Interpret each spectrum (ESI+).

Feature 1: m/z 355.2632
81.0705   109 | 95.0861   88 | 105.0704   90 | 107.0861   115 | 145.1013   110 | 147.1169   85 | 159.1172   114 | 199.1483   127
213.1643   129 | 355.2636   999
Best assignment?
Ion formula C24H35O2+; adduct and structure open. Class: Steroids and steroid derivatives. Estimated probability 1.00. RT 231 s.

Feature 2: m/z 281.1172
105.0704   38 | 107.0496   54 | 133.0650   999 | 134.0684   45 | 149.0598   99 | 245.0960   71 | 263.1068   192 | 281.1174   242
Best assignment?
Ion formula C18H17O3+; adduct and structure open. Estimated probability 0.98. RT 254 s.
Possible structures for C18H18O4 [M+H-H2O]+ (probability): Enterolactone, O=C1OCC(Cc2cccc(O)c2)C1Cc1cccc(O)c1 30% | other 70%

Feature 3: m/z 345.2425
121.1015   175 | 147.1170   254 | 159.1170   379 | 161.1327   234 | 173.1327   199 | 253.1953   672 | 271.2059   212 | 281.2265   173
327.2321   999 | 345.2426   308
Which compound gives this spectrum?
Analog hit: a known compound | CC1(C(=O)O)CCCC2(C)C1CCC13CC(CCC21)C1(CO)OC31 | [M+H-H2O]+ | delta +28.0313 | +C2H4. Ion formula C22H33O3+. The link is tentative. RT 241 s.

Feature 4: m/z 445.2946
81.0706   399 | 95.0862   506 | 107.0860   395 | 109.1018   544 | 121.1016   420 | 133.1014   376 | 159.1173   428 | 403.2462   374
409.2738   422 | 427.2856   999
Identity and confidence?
Ion formula C27H41O5+; adduct and structure open. Estimated probability 0.99. RT 251 s.

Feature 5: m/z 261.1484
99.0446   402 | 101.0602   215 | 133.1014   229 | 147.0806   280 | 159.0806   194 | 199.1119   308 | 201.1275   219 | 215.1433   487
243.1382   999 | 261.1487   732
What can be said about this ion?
C16H21O3+; most likely C16H20O3 as [M+H]+. No structure assigned. Estimated probability 0.81. RT 256 s.
Possible structures (probability): CC(O)C=CC1C=CC(=O)C1=CCCCCCC(=O)O as [M+H-H2O]+ 5% | CC=CCC1C=CC(=O)C1=CCC1CCCC(=O)O1 as [M+H]+ 5% | other 90%

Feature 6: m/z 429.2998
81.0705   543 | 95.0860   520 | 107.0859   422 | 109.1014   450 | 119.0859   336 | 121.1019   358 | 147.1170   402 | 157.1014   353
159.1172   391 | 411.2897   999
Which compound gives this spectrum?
Main product ions: 411.2897 C27H39O3+, 147.1170 C11H15+, 109.1014 C8H13+, 107.0859 C8H11+, 95.0860 C7H11+, 81.0705 C6H9+. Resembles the [M+H-H2O]+ spectrum of Gitoxigenin (CC12CCC(O)CC1CCC1C2CCC2(C)C(C3=CC(=O)OC3)C(O)CC12O, m/z 373.2373); the precursor differs by +C4H8. That gives C27H41O4+. The formula is firmer than the structure. RT 257 s.

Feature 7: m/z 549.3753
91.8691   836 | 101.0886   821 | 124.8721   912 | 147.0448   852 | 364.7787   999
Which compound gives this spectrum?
No annotation. RT 255 s.

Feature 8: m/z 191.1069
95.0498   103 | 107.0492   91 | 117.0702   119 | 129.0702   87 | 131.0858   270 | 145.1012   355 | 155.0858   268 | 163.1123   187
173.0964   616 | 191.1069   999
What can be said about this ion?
Ion formula C12H15O2+; adduct and structure open. Estimated probability 1.00. RT 243 s.
Possible structures (probability): CCC=Cc1oc(O)c2c1CCC=C2 as [M+H]+ 9% | O=C1CC2CCC(=O)C2CC=CCCO1 as [M+H-H2O]+ 5% | O=C(O)CCCCCCC1=CC=CC1=O as [M+H-H2O]+ (in silico) 4% | other 82%

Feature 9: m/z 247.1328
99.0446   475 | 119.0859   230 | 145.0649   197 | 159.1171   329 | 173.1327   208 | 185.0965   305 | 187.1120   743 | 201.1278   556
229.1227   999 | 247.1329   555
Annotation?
Ion formula C15H19O3+; adduct and structure open. Estimated probability 1.00. RT 240 s.

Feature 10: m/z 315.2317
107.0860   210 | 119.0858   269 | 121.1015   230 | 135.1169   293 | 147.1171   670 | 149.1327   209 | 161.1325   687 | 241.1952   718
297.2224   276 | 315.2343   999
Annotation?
Fragment formulas: 241.1952 C18H25+, 161.1325 C12H17+, 147.1171 C11H15+, 135.1169 C10H15+. Ion formula C21H31O2+; adduct and structure open. Estimated probability 1.00. RT 243 s.

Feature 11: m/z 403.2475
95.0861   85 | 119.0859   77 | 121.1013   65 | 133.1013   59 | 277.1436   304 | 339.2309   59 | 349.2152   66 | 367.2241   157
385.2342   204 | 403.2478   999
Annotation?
Ion formula C24H35O5+; adduct and structure open. Estimated probability 1.00. RT 265 s.

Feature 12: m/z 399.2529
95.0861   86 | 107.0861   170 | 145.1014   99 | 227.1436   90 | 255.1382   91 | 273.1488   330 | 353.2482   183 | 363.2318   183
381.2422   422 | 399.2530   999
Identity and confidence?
Ion formula C25H35O4+; adduct and structure open. Class: Prenol lipids. Estimated probability 1.00. RT 252 s.

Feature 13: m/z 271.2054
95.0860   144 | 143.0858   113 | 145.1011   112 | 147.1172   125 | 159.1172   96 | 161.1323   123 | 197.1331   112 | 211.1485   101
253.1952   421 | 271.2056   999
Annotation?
Ion formula C19H27O+; adduct and structure open. Estimated probability 1.00. RT 235 s.

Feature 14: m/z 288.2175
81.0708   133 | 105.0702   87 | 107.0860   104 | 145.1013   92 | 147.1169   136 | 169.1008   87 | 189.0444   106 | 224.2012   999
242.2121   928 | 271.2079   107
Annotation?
Ion formula C15H30NO4+; adduct and structure open. Class: Carboxylic acids and derivatives. Estimated probability 1.00. RT 232 s.

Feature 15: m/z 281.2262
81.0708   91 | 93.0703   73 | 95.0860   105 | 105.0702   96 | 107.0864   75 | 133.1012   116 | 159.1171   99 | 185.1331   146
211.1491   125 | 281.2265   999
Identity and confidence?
Main product ions: 211.1491 C16H19+, 185.1331 C14H17+. Ion formula C21H29+; adduct and structure open. Class: Steroids and steroid derivatives. Estimated probability 0.99. RT 238 s.
Possible structures (probability): pregnenolone, CC(=O)C1CCC2C3CC=C4CC(O)CCC4(C)C3CCC12C as [M+H-2H2O]+ 26% | C=C1C=C2CCC3C(=CCC4(C)C(=C)CCC34)C2(C)CC1 as [M+H]+ 5% | C#CC1CC2CC(O)CCC2(C)C2CCC3(C)C(O)CCC3C12 as [M+H-2H2O]+ 5% | C=CC=C(C)C=CC=C(C)C=CC1=C(C)C=CCC1(C)C as [M+H]+ 4% | other 60%

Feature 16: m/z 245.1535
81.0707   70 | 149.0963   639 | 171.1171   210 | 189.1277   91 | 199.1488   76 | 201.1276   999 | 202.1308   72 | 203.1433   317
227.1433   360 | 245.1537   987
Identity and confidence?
Assigned ions: 227.1433 C16H19O+, 203.1433 C14H19O+, 201.1276 C14H17O+, 149.0963 C10H13O+. Ion formula C16H21O2+; adduct and structure open. Estimated probability 1.00. RT 241 s.

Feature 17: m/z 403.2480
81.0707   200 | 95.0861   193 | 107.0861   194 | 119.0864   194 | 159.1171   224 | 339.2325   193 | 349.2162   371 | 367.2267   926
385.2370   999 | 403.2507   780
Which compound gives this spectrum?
Ion formula C24H35O5+; adduct and structure open. Class: Steroids and steroid derivatives. Estimated probability 1.00. RT 233 s.

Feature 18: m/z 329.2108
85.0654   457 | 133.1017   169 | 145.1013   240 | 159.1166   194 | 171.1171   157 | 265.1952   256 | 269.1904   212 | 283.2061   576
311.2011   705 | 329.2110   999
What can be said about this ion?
Ion formula C21H29O3+; adduct and structure open. Estimated probability 1.00. RT 259 s.

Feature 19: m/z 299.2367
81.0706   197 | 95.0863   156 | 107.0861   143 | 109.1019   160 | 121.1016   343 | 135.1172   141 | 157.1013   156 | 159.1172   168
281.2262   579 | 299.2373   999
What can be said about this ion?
Main product ions: 281.2262 C21H29+, 159.1172 C12H15+, 121.1016 C9H13+, 81.0706 C6H9+. Ion formula C21H31O+; adduct and structure open. Estimated probability 1.00. RT 237 s.

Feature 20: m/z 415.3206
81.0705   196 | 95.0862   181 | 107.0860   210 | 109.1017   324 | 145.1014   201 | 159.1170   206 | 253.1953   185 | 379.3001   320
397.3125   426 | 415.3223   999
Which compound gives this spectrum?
Peaks explained: 397.3125 C27H41O2+, 109.1017 C8H13+. Ion formula C27H43O3+; adduct and structure open. Estimated probability 1.00. RT 239 s.

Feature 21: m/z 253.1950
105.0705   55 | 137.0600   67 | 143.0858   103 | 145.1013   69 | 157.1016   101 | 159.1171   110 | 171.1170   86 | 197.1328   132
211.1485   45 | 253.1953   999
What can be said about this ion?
Main product ions: 197.1328 C15H17+, 159.1171 C12H15+, 157.1016 C12H13+, 143.0858 C11H11+. Ion formula C19H25+; adduct and structure open. Estimated probability 1.00. RT 240 s.
Possible structures (probability): CC12CCC(O)CC1=CCC1C2CCC23CC2=CCC13 as [M+H-H2O]+ 10% | Dehydroepiandrosterone, CC12CCC3C(CC=C4CC(O)CCC43C)C1CCC2=O as [M+H-2H2O]+ 8% | CC12C=CCC1C1C(O)C=C3CC(O)CCC3(C)C1CC2 as [M+H-2H2O]+ (in silico) 3% | other 79%

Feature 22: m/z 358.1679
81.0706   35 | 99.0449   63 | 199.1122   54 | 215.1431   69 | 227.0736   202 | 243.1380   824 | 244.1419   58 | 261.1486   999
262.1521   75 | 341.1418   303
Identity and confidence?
Assigned ions: 341.1418 C17H25O5S+, 261.1486 C16H21O3+, 243.1380 C16H19O2+, 227.0736 C11H15O3S+. Ion formula C17H28NO5S+; adduct and structure open. Estimated probability 0.97. RT 264 s.

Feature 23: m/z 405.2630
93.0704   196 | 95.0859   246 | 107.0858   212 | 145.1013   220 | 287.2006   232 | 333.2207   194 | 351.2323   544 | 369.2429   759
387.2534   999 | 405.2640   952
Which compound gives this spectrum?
C24H37O5+; most likely C24H36O5 as [M+H]+. No structure assigned. Estimated probability 0.84. RT 264 s.

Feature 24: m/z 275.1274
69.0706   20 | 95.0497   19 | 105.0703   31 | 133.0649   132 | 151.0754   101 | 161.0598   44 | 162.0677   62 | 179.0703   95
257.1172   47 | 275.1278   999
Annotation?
Ion formula C16H19O4+; adduct and structure open. Estimated probability 0.99. RT 265 s.

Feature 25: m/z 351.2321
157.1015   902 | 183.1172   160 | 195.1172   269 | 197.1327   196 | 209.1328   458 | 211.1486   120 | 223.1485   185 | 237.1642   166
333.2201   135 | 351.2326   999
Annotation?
Ion formula C24H31O2+; adduct and structure open. Estimated probability 0.96. RT 231 s.

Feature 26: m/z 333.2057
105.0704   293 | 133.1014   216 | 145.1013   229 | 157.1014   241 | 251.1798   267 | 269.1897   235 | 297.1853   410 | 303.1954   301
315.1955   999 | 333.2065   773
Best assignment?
C20H29O4+; most likely C20H28O4 as [M+H]+. No structure assigned. Estimated probability 0.75. RT 237 s.

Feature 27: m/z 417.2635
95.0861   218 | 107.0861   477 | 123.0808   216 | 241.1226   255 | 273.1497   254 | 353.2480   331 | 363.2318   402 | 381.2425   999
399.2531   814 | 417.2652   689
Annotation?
Peaks explained: 399.2531 C25H35O4+, 381.2425 C25H33O3+, 363.2318 C25H31O2+, 353.2480 C24H33O2+, 241.1226 C16H17O2+, 107.0861 C8H11+. Ion formula C25H37O5+; adduct and structure open. Class: Prenol lipids. Estimated probability 1.00. RT 251 s.

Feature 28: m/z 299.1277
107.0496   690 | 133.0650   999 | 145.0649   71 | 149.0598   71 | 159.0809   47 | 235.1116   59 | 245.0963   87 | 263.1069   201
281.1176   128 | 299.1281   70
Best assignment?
[M+H]+, C18H18O4, O=C1OCC(Cc2cccc(O)c2)C1Cc1cccc(O)c1, Enterolactone [level 2]. Belongs to Furanoid lignans. RT 254 s.

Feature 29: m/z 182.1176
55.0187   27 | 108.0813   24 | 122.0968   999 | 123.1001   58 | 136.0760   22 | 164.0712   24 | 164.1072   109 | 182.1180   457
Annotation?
Main product ions: 164.1072 C10H14NO+, 122.0968 C8H12N+. Ion formula C10H16NO2+; adduct and structure open. Estimated probability 1.00. RT 244 s.

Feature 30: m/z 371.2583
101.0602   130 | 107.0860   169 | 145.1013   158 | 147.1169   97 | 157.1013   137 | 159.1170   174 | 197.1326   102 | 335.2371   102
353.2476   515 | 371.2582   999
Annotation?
Ion formula C24H35O3+; adduct and structure open. Class: Steroids and steroid derivatives. Estimated probability 1.00. RT 253 s.

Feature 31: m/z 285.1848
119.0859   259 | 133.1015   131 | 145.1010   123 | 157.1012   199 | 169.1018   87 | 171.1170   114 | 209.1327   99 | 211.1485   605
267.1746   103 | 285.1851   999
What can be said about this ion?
Ion formula C19H25O2+; adduct and structure open. Estimated probability 0.99. RT 242 s.

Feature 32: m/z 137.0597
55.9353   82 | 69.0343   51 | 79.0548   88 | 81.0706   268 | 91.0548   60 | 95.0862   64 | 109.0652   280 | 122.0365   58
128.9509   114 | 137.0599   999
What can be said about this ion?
Ion formula C8H9O2+; adduct and structure open. Estimated probability 1.00. RT 234 s.

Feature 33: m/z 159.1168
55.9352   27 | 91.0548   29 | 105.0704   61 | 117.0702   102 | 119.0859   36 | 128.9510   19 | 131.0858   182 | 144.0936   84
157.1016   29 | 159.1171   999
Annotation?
Ion formula C12H15+; adduct and structure open. Estimated probability 1.00. RT 241 s.

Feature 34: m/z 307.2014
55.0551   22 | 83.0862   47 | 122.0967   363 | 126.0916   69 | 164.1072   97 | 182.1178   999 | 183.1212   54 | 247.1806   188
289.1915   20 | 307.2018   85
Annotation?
Ion formula probably C17H27N2O3+. Estimated probability 0.51. RT 246 s.

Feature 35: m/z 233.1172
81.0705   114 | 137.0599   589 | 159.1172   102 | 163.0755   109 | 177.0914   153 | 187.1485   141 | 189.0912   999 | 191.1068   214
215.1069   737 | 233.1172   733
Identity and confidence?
Ion formula C14H17O3+; adduct and structure open. Estimated probability 1.00. RT 232 s.

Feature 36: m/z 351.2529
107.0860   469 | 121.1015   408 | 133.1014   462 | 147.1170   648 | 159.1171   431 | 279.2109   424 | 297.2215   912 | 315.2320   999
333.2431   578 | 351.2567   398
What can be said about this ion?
Assigned ions: 333.2431 C21H33O3+, 315.2320 C21H31O2+, 297.2215 C21H29O+, 147.1170 C11H15+, 133.1014 C10H13+, 107.0860 C8H11+. C21H35O4+; most likely C21H34O4 as [M+H]+. No structure assigned. Class: Steroids and steroid derivatives. Estimated probability 0.95. RT 239 s.
Possible structures for C21H34O4 [M+H]+ (probability): 3alpha,20alpha,21-Trihydroxy-5beta-pregnane-11-one, CC12CC(=O)C3C(CCC4CC(O)CCC43C)C1CCC2C(O)CO 30% | Pregnanetriolone, CC(O)C1(O)CCC2C3CCC4CC(O)CCC4(C)C3C(=O)CC21C 7% | other 63%

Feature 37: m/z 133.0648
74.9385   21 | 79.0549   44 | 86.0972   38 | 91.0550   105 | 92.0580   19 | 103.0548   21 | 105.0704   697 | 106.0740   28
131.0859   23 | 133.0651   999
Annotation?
Ion formula C9H9O+; adduct and structure open. Estimated probability 1.00. RT 254 s.

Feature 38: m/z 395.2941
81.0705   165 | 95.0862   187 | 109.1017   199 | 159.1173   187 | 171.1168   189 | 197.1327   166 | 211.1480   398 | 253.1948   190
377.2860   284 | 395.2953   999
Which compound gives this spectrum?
Ion formula C27H39O2+; adduct and structure open. Class: Steroids and steroid derivatives. Estimated probability 1.00. RT 248 s.
Possible structures for C27H40O3 [M+H-H2O]+ (probability): Calcipotriol, C=C1C(=CC=C2CCCC3(C)C2CCC3C(C)C=CC(O)C2CC2)CC(O)CC1O 12% | other 88%

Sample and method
Organism: Rattus norvegicus
MS platform: Q Exactive
Preparation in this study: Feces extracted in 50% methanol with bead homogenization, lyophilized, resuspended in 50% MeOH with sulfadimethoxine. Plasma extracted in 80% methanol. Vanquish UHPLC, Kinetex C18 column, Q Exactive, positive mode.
Sample: strain: Sprague Dawley; treatment: prebiotic diet (GOS and polydextrose); extract: methanol-water methanol-water (1:1); material: feces; latitude and longitude as deposited: 42.06 N, 87.67 W; method: C18 reverse phase, positive mode, Q Exactive; time: time point 4; sleep: ad libitum
Study: ONR Primary - Stool and Plasma
Tags: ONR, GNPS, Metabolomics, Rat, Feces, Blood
